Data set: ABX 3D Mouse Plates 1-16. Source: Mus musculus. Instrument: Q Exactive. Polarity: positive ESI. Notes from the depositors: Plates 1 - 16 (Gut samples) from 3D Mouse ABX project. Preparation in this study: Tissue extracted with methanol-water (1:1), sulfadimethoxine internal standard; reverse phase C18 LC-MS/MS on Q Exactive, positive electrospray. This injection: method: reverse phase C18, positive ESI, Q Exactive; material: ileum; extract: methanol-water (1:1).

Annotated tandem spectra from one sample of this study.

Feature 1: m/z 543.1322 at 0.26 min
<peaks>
(104.107, 1%)
(363.070, 4%) <C15H16NaO9+ (C6H12O6 lost)>
(381.080, 55%) <C15H18NaO10+ (C6H10O5 lost)>
(382.083, 4%)
(485.304, 5%)
(543.133, 100%) <precursor>
</peaks>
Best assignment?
C21H28NaO15+; most likely C21H28O15 as [M+Na]+. No structure assigned.

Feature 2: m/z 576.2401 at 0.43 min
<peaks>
(70.066, 13%) <C4H8N+>
(72.081, 10%) <C4H10N+>
(84.081, 7%) <C5H10N+>
(86.097, 10%) <C5H12N+>
(101.071, 8%) <C4H9N2O+>
(102.055, 10%) <C4H8NO2+>
(110.071, 100%) <C5H8N3+>
(122.072, 6%) <C6H8N3+>
(129.066, 7%) <C5H9N2O2+>
(129.102, 12%)
(136.076, 4%)
(147.113, 4%) <C6H15N2O2+>
(150.067, 4%) <C7H8N3O+>
(167.093, 14%) <C7H11N4O+>
(195.088, 50%) <C8H11N4O2+>
(217.083, 4%)
(228.135, 6%) <C10H18N3O3+>
(248.114, 22%)
(266.125, 12%) <C11H16N5O3+>
(293.113, 4%) <C14H17N2O5+>
(395.169, 7%) <C16H23N6O6+ (C9H11NO3 lost)>
(576.242, 10%) <precursor>
</peaks>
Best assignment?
C25H34N7O9+; most likely C25H33N7O9 as [M+H]+. No structure assigned. Class: Polypeptides.
Chance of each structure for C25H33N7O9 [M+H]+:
- CC(NC(=O)CNC(=O)C(N)Cc1cnc[nH]1)C(=O)NC(CCC(=O)O)C(=O)NC(Cc1ccc(O)cc1)C(=O)O (in silico) 0.18
- something else 0.82

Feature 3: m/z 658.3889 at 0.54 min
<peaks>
(70.066, 69%) <C4H8N+>
(72.081, 55%) <C4H10N+>
(84.081, 24%) <C5H10N+>
(86.097, 100%) <C5H12N+>
(102.055, 11%) <C4H8NO2+>
(112.087, 19%) <C5H10N3+>
(115.087, 27%) <C5H11N2O+>
(116.071, 25%) <C5H10NO2+>
(126.092, 44%) <C7H12NO+>
(129.103, 22%)
(138.055, 67%) <C7H8NO2+>
(158.093, 40%) <C6H12N3O2+>
(168.066, 23%) <C8H10NO3+>
(175.119, 67%) <C6H15N4O2+>
(185.165, 71%) <C10H21N2O+>
(187.107, 11%) <C8H15N2O3+>
(204.087, 11%) <C8H14NO5+>
(213.160, 42%) <C11H21N2O2+>
(229.130, 10%) <C9H17N4O3+>
(274.091, 25%)
(317.193, 19%) <C12H25N6O4+>
(658.392, 90%) <precursor>
</peaks>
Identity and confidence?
C28H52N9O9+; most likely C28H51N9O9 as [M+H]+. No structure assigned. Class: Polypeptides.

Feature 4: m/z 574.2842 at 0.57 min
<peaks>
(70.066, 30%) <C4H8N+>
(72.081, 19%) <C4H10N+>
(84.081, 20%) <C5H10N+>
(86.097, 83%) <C5H12N+>
(101.071, 14%) <C4H9N2O+>
(126.092, 34%) <C7H12NO+>
(127.095, 12%)
(129.103, 22%)
(133.061, 27%) <C4H9N2O3+>
(141.066, 14%) <C6H9N2O2+>
(157.134, 25%) <C8H17N2O+>
(159.077, 17%) <C6H11N2O3+>
(185.129, 28%) <C9H17N2O2+>
(187.072, 80%) <C7H11N2O4+>
(204.098, 18%) <C7H14N3O4+>
(212.104, 12%) <C9H14N3O3+>
(258.109, 100%)
(300.156, 13%)
(329.147, 13%) <C13H21N4O6+>
(343.197, 19%)
(371.195, 20%)
(442.230, 15%) <C19H32N5O7+ (C4H8N2O3 lost)>
</peaks>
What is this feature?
C23H40N7O10+; most likely C23H39N7O10 as [M+H]+. No structure assigned. Class: Carboxylic acids and derivatives.

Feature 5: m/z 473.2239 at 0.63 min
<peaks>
(70.065, 100%) <C4H8N+>
(72.081, 24%) <C4H10N+>
(84.045, 6%) <C4H6NO+>
(84.081, 14%) <C5H10N+>
(86.097, 30%) <C5H12N+>
(102.055, 8%) <C4H8NO2+>
(118.086, 11%) <C5H12NO2+>
(126.091, 5%) <C7H12NO+>
(129.102, 14%)
(130.086, 5%) <C6H12NO2+>
(147.113, 9%) <C6H15N2O2+>
(156.077, 5%) <C6H10N3O2+>
(183.113, 13%) <C9H15N2O2+>
(199.108, 25%) <C9H15N2O3+>
(200.139, 5%) <C9H18N3O2+>
(201.124, 6%) <C9H17N2O3+>
(227.103, 32%) <C10H15N2O4+>
(228.135, 6%) <C10H18N3O3+>
(229.118, 14%) <C10H17N2O4+>
(245.114, 5%) <C10H17N2O5+>
(356.146, 8%) <C15H22N3O7+ (C5H11NO2 lost)>
(473.225, 5%) <precursor>
</peaks>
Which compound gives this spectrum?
C20H33N4O9+; most likely C20H32N4O9 as [M+H]+. No structure assigned.
Chance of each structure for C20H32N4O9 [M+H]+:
- CC(C)C(NC(=O)C(CCC(=O)O)NC(=O)C(CCC(=O)O)NC(=O)C1CCCN1)C(=O)O (in silico) 0.12
- something else 0.88

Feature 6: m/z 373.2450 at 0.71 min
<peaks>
(70.066, 21%) <C4H8N+>
(72.081, 13%) <C4H10N+>
(84.045, 9%) <C4H6NO+>
(84.081, 36%) <C5H10N+>
(86.097, 100%) <C5H12N+>
(98.097, 8%)
(101.071, 10%) <C4H9N2O+>
(102.055, 6%) <C4H8NO2+>
(116.071, 5%) <C5H10NO2+>
(120.081, 11%)
(129.066, 4%) <C5H9N2O2+>
(129.102, 37%)
(130.050, 4%) <C5H8NO3+>
(130.086, 24%) <C6H12NO2+>
(143.118, 5%)
(147.077, 6%) <C5H11N2O3+>
(147.113, 37%) <C6H15N2O2+>
(173.093, 7%) <C7H13N2O3+>
(173.128, 5%)
(242.187, 5%)
(260.197, 11%) <C12H26N3O3+ (C5H7NO2 lost)>
(373.244, 31%) <precursor>
</peaks>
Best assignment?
Level 3: related to the [M+H]+ ion of leucylvalyllysine, CC(C)CC(N)C(=O)NC(C(=O)NC(CCCCN)C(=O)O)C(C)C, with +O -H2 (+13.9793 Da). 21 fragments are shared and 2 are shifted. So [M+H]+ of C17H32N4O5. The formula is firmer than the structure.

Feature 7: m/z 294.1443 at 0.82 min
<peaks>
(70.066, 21%) <C4H8N+>
(72.081, 44%) <C4H10N+>
(83.061, 33%) <C4H7N2+>
(84.045, 36%) <C4H6NO+>
(84.081, 43%) <C5H10N+>
(86.097, 48%) <C5H12N+>
(88.039, 4%)
(101.071, 5%) <C4H9N2O+ (C10H11NO3 lost)>
(102.055, 5%) <C4H8NO2+ (C10H12N2O2 lost)>
(110.072, 9%) <C5H8N3+ (C9H12O4 lost)>
(120.081, 100%) <C8H10N+ (C6H10N2O4 lost)>
(129.102, 37%)
(130.086, 28%) <C6H12NO2+ (C8H8N2O2 lost)>
(136.076, 9%) <C8H10NO+ (C6H10N2O3 lost)>
(147.044, 11%) <C9H7O2+ (C5H13N3O2 lost)>
(147.113, 29%) <C6H15N2O2+ (C8H5NO2 lost)>
(166.086, 43%) <C9H12NO2+ (C5H8N2O2 lost)>
(230.129, 5%) <C13H16N3O+ (CH2O2 + H2O lost)>
(231.113, 28%) <C13H15N2O2+ (CH5NO2 lost)>
(276.135, 54%) <C14H18N3O3+ (H2O lost)>
(276.165, 4%)
(277.117, 18%)
</peaks>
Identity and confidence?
Ion formula C14H20N3O4+; adduct and structure open. Class: Carboxylic acids and derivatives.

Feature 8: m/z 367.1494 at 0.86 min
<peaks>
(60.045, 24%) <C2H6NO+>
(70.066, 38%) <C4H8N+>
(72.081, 55%) <C4H10N+>
(74.060, 35%) <C3H8NO+>
(84.045, 27%) <C4H6NO+>
(84.081, 27%) <C5H10N+>
(86.097, 92%) <C5H12N+>
(110.071, 69%)
(120.081, 62%) <C8H10N+>
(129.102, 34%)
(130.065, 27%) <C9H8N+>
(132.081, 27%) <C9H10N+>
(144.081, 39%) <C10H10N+>
(146.060, 39%) <C9H8NO+>
(156.080, 31%) <C11H10N+>
(187.144, 59%) <C9H19N2O2+ (C8H4O5 lost)>
(188.071, 98%) <C11H10NO2+ (C6H13NO5 lost)>
(229.098, 100%) <C13H13N2O2+ (C4H10O5 lost)>
(268.127, 22%)
(276.123, 24%) <C15H18NO4+ (C2H5NO3 lost)>
(332.114, 46%) <C17H18NO6+ (H2O + NH3 lost)>
(349.139, 36%) <C17H21N2O6+ (H2O lost)>
</peaks>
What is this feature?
C17H23N2O7+; most likely C17H22N2O7 as [M+H]+. No structure assigned.
Chance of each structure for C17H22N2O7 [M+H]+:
- 1-beta-D-Glucopyranosyl-L-tryptophan, NC(Cc1cn(C2OC(CO)C(O)C(O)C2O)c2ccccc12)C(=O)O 0.09
- Tryptophan 2-C-mannoside, NC(Cc1c(C2OC(CO)C(O)C(O)C2O)[nH]c2ccccc12)C(=O)O 0.06
- something else 0.85

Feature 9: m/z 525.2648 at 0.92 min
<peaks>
(70.065, 17%) <C4H8N+>
(72.081, 4%) <C4H10N+>
(75.077, 4%)
(84.045, 4%) <C4H6NO+>
(84.081, 6%) <C5H10N+>
(86.097, 10%) <C5H12N+>
(91.930, 5%)
(102.055, 5%) <C4H8NO2+>
(110.071, 8%) <C5H8N3+>
(120.081, 18%) <C8H10N+>
(136.076, 6%) <C8H10NO+>
(147.077, 7%) <C5H11N2O3+>
(255.996, 5%)
(270.105, 9%)
(297.116, 9%)
(341.145, 32%)
(364.196, 6%)
(408.222, 7%) <C17H31N5NaO5+ (C4H7NO3 lost)>
(454.229, 31%)
(485.521, 5%)
(507.252, 19%)
(525.266, 100%) <precursor>
</peaks>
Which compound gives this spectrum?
C21H38N6NaO8+; most likely C21H38N6O8 as [M+Na]+. No structure assigned.

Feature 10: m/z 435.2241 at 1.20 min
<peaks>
(70.066, 61%) <C4H8N+>
(72.081, 7%) <C4H10N+>
(86.097, 5%) <C5H12N+>
(110.071, 2%)
(120.081, 16%) <C8H10N+>
(159.092, 2%)
(176.108, 14%) <C11H14NO+>
(181.098, 2%)
(187.108, 100%) <C8H15N2O3+>
(188.112, 4%)
(221.129, 6%) <C12H17N2O2+>
(249.124, 3%)
</peaks>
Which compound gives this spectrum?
C21H31N4O6+; most likely C21H30N4O6 as [M+H]+. No structure assigned. Class: Polypeptides.
Chance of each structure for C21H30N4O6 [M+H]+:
- CC(NC(=O)C1CCCN1C(=O)C(Cc1ccccc1)NC(=O)C(N)C(C)O)C(=O)O (in silico) 0.11
- CC(NC(=O)C1CCCN1C(=O)C(NC(=O)C(N)Cc1ccccc1)C(C)O)C(=O)O (in silico) 0.05
- something else 0.84

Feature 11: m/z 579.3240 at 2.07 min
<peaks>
(70.066, 49%) <C4H8N+>
(72.081, 33%) <C4H10N+>
(84.081, 12%) <C5H10N+>
(86.097, 50%) <C5H12N+>
(87.055, 12%) <C3H7N2O+>
(101.071, 7%) <C4H9N2O+>
(104.053, 7%)
(110.071, 100%) <C5H8N3+>
(120.081, 19%) <C8H10N+>
(129.102, 10%)
(156.077, 8%) <C6H10N3O2+>
(200.139, 8%) <C9H18N3O2+>
(207.088, 34%) <C9H11N4O2+>
(224.115, 7%) <C9H14N5O2+>
(229.155, 26%) <C11H21N2O3+>
(234.100, 11%) <C12H14N2O3+•>
(235.083, 28%) <C10H11N4O3+>
(235.118, 7%)
(252.109, 88%) <C10H14N5O3+>
(333.168, 66%) <C15H21N6O3+>
(351.178, 52%) <C15H23N6O4+>
(579.323, 7%) <precursor>
</peaks>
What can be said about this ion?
C26H43N8O7+; most likely C26H42N8O7 as [M+H]+. No structure assigned.

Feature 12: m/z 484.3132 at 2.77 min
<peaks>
(70.066, 100%) <C4H8N+>
(72.081, 18%) <C4H10N+>
(84.045, 6%) <C4H6NO+>
(84.081, 7%) <C5H10N+>
(86.097, 78%) <C5H12N+>
(110.071, 13%) <C5H8N3+>
(120.081, 7%) <C8H10N+>
(129.102, 7%)
(136.076, 9%) <C8H10NO+>
(141.102, 27%) <C7H13N2O+>
(157.134, 17%) <C8H17N2O+>
(169.097, 72%) <C8H13N2O2+>
(183.150, 32%) <C10H19N2O+>
(185.129, 10%) <C9H17N2O2+>
(203.139, 12%) <C9H19N2O3+>
(211.145, 41%) <C11H19N2O2+>
(254.186, 5%) <C13H24N3O2+>
(282.181, 58%) <C14H24N3O3+>
(367.272, 16%) <C19H35N4O3+ (C4H7NO3 lost)>
(371.230, 14%) <C17H31N4O5+ (C6H11NO lost)>
(395.267, 11%) <C20H35N4O4+ (C3H7NO2 lost)>
(484.315, 18%) <precursor>
</peaks>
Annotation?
C23H42N5O6+; most likely C23H41N5O6 as [M+H]+. No structure assigned. Class: Polypeptides.
Chance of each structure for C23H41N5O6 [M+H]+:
- CCC(C)C(N)C(=O)N1CCCC1C(=O)NC(C)C(=O)NC(C(=O)NC(C)C(=O)O)C(C)CC (in silico) 0.09
- CCC(C)C(NC(=O)C(C)NC(=O)C1CCCN1C(=O)C(N)CC(C)C)C(=O)NC(C)C(=O)O (in silico) 0.03
- something else 0.88

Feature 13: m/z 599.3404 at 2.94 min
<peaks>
(70.066, 71%) <C4H8N+>
(72.081, 4%) <C4H10N+>
(86.097, 40%) <C5H12N+>
(120.081, 3%)
(136.076, 3%)
(141.102, 43%) <C7H13N2O+>
(157.134, 6%) <C8H17N2O+>
(169.097, 100%) <C8H13N2O2+>
(170.101, 3%)
(185.129, 5%) <C9H17N2O2+>
(187.144, 4%) <C9H19N2O2+>
(201.124, 22%) <C9H17N2O3+>
(203.139, 15%) <C9H19N2O3+>
(204.102, 3%)
(229.119, 9%) <C10H17N2O4+>
(254.187, 6%) <C13H24N3O2+>
(282.181, 21%) <C14H24N3O3+>
(284.125, 3%)
(326.171, 12%) <C15H24N3O5+>
(371.230, 27%)
(397.209, 17%) <C18H29N4O6+>
(510.294, 3%)
</peaks>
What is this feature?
C27H47N6O9+; most likely C27H46N6O9 as [M+H]+. No structure assigned. Class: Polypeptides.

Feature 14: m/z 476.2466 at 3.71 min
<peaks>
(70.065, 4%)
(85.029, 5%) <C4H5O2+>
(86.097, 8%) <C5H12N+>
(119.086, 5%) <C9H11+>
(120.081, 4%)
(126.022, 25%) <C2H8NO3S+>
(157.101, 3%)
(173.096, 4%) <C12H13O+>
(183.117, 3%)
(197.133, 4%)
(199.148, 6%) <C15H19+>
(209.133, 100%) <C16H17+>
(210.136, 8%)
(223.148, 3%)
(227.143, 8%) <C16H19O+>
(293.190, 3%)
(299.139, 5%)
(315.211, 8%) <C24H27+ (C2H11NO5S lost)>
(333.221, 23%) <C24H29O+ (C2H9NO4S lost)>
(351.232, 18%) <C24H31O2+ (C2H7NO3S lost)>
(458.237, 4%)
(476.247, 11%) <precursor>
</peaks>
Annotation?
Ion formula C26H38NO5S+; adduct and structure open. Class: Steroids and steroid derivatives.

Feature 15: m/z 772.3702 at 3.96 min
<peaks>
(56.050, 20%) <C3H6N+>
(70.066, 100%) <C4H8N+>
(72.081, 52%) <C4H10N+>
(74.060, 37%) <C3H8NO+>
(84.045, 28%) <C4H6NO+>
(84.081, 52%) <C5H10N+>
(86.097, 89%) <C5H12N+>
(102.055, 8%) <C4H8NO2+>
(104.053, 25%) <C4H10NS+>
(110.072, 26%) <C5H8N3+>
(120.081, 94%) <C8H10N+>
(127.087, 7%) <C6H11N2O+>
(129.102, 53%)
(136.076, 15%) <C8H10NO+>
(157.098, 9%) <C7H13N2O2+>
(205.099, 11%)
(234.124, 19%) <C12H16N3O2+>
(245.092, 19%)
(262.119, 40%) <C13H16N3O3+>
(279.171, 20%) <C15H23N2O3+>
(345.157, 49%)
(363.167, 20%)
</peaks>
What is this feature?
C37H54N7O9S+; most likely C37H53N7O9S as [M+H]+. No structure assigned. Class: Carboxylic acids and derivatives.

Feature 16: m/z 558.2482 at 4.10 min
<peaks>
(54.918, 4%)
(65.948, 4%)
(70.066, 55%) <C4H8N+>
(72.081, 26%) <C4H10N+>
(84.045, 22%) <C4H6NO+>
(84.081, 14%) <C5H10N+>
(85.029, 6%) <C4H5O2+>
(86.097, 81%) <C5H12N+>
(110.071, 7%) <C5H8N3+>
(116.071, 9%) <C5H10NO2+>
(120.081, 24%) <C8H10N+>
(121.833, 6%)
(129.102, 11%)
(136.076, 6%) <C8H10NO+>
(148.004, 9%) <C4H3FNO4+>
(162.055, 10%)
(173.814, 5%)
(215.141, 7%) <C8H16FN6+>
(392.833, 6%)
(540.236, 6%) <C26H31FN7O5+ (H2O lost)>
(552.484, 6%)
(558.246, 100%) <precursor>
</peaks>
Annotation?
Formula only (level 4): C26H32FN7O6, [M+H]+.

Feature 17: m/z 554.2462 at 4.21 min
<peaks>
(68.976, 1%)
(70.066, 5%) <C4H8N+>
(72.081, 2%) <C4H10N+>
(86.097, 8%) <C5H12N+>
(87.055, 3%)
(114.091, 1%)
(129.102, 1%)
(142.086, 2%)
(163.979, 1%)
(177.055, 1%)
(181.098, 3%)
(212.104, 1%)
(256.129, 1%)
(278.114, 1%) <C7H17N7O3P+>
(295.140, 1%)
(436.221, 1%) <C19H31N7O3P+ (C8H3F lost)>
(500.213, 7%)
(518.225, 5%)
(536.235, 17%)
(537.240, 3%)
(554.247, 100%) <precursor>
</peaks>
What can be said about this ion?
Formula C27H33FN7O3P ([M+H]+), rings plus double bonds: 15. No structure assigned.

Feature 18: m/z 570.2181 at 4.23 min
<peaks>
(70.066, 20%) <C4H8N+>
(72.081, 11%) <C4H10N+>
(81.070, 5%) <C6H9+>
(84.081, 6%) <C5H10N+>
(85.029, 10%) <C4H5O2+>
(86.097, 31%) <C5H12N+>
(110.071, 5%)
(116.071, 4%) <C5H10NO2+>
(120.081, 7%) <C8H10N+>
(136.076, 4%) <C8H10NO+>
(222.090, 5%)
(253.196, 9%) <C19H25+>
(497.372, 5%)
(514.182, 7%)
(515.196, 5%)
(516.188, 100%) <C26H30NO10+ (3 H2O lost)>
(517.186, 8%)
(534.198, 63%) <C26H32NO11+ (2 H2O lost)>
(535.201, 7%)
(552.208, 36%) <C26H34NO12+ (H2O lost)>
(554.186, 6%) <C25H32NO13+ (CH4 lost)>
(570.221, 35%) <precursor>
</peaks>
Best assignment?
The ion is best explained as C26H36NO13+.

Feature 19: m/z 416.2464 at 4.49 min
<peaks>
(71.086, 39%) <C5H11+>
(79.055, 15%) <C6H7+>
(81.070, 12%) <C6H9+>
(83.086, 25%) <C6H11+>
(93.070, 11%) <C7H9+>
(95.086, 32%) <C7H11+>
(97.101, 42%) <C7H13+>
(99.080, 29%) <C6H11O+>
(107.086, 14%) <C8H11+>
(122.027, 58%) <C3H8NO2S+>
(125.096, 73%) <C8H13O+>
(132.012, 40%) <C4H6NO2S+>
(133.101, 12%) <C10H13+>
(151.112, 13%) <C10H15O+>
(161.132, 12%) <C12H17+>
(167.070, 13%) <C9H11O3+>
(189.112, 75%) <C9H17O4+>
(230.121, 100%) <C11H20NO2S+ (C10H18O3 lost)>
(277.216, 49%) <C18H29O2+ (C3H9NO3S lost)>
(302.143, 37%) <C14H24NO4S+ (C7H14O lost)>
(351.184, 11%)
(416.250, 29%) <precursor>
</peaks>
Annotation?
Best ion formula, uncertain: C21H38NO5S+.

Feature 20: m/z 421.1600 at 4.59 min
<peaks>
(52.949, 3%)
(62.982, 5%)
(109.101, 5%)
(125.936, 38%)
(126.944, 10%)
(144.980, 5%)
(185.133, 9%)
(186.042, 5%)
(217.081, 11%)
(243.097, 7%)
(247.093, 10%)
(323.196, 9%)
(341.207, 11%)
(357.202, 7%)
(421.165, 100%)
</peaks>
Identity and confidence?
Not annotated.

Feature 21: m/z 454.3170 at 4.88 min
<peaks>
(60.081, 27%) <C3H10N+>
(67.055, 5%) <C5H7+>
(79.054, 4%) <C6H7+>
(81.070, 12%) <C6H9+>
(85.029, 100%) <C4H5O2+>
(93.070, 6%) <C7H9+>
(95.085, 4%) <C7H11+>
(105.070, 4%)
(109.101, 4%)
(111.080, 4%)
(119.086, 4%)
(121.101, 4%)
(131.086, 4%) <C10H11+>
(133.101, 11%) <C10H13+>
(135.117, 4%)
(145.102, 4%) <C11H13+>
(173.133, 3%)
(177.127, 4%) <C12H17O+>
(239.179, 3%)
(275.202, 11%) <C18H27O2+ (C7H17NO4 lost)>
(359.223, 4%)
(454.317, 88%) <precursor>
</peaks>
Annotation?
[M+H]+ of CAR 18:3;O2, C25H43NO6 (rule-based lipid annotation). Only the carbons, unsaturation and extra oxygens of the chain are known.

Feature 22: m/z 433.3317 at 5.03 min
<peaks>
(57.034, 4%)
(57.070, 5%) <C4H9+>
(67.055, 9%) <C5H7+>
(69.070, 10%) <C5H9+>
(71.049, 4%)
(81.070, 33%) <C6H9+>
(95.086, 8%) <C7H11+>
(99.080, 4%)
(109.101, 100%) <C8H13+>
(121.101, 4%)
(127.112, 11%) <C8H15O+>
(145.123, 4%) <C8H17O2+>
(159.117, 4%) <C12H15+>
(213.165, 4%)
(253.195, 7%)
(269.190, 10%)
(271.206, 13%) <C19H27O+ (C8H18O3 lost)>
(281.227, 3%)
(289.216, 3%)
(397.314, 4%)
(415.321, 3%)
(433.332, 19%) <precursor>
</peaks>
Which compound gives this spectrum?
Ion formula C27H45O4+; adduct and structure open. Class: Steroids and steroid derivatives.

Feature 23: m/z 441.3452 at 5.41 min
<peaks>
(85.029, 7%) <C4H5O2+>
(95.085, 6%) <C7H11+>
(151.075, 4%) <C9H11O2+>
(177.055, 12%)
(441.345, 100%) <precursor>
</peaks>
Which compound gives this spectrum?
Ion formula C26H46N2NaO2+; adduct and structure open. This ion alone may not settle the call.

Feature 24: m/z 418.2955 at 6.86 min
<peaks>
(55.943, 3%)
(123.044, 6%) <C7H7O2+>
(136.076, 100%) <C8H10NO+>
(147.044, 5%) <C9H7O2+>
(165.055, 66%) <C9H9O3+>
(167.046, 4%)
(168.074, 4%)
(182.081, 83%) <C9H12NO3+>
</peaks>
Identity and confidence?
C25H40NO4+; most likely C25H39NO4 as [M+H]+. No structure assigned. Class: Carboxylic acids and derivatives.
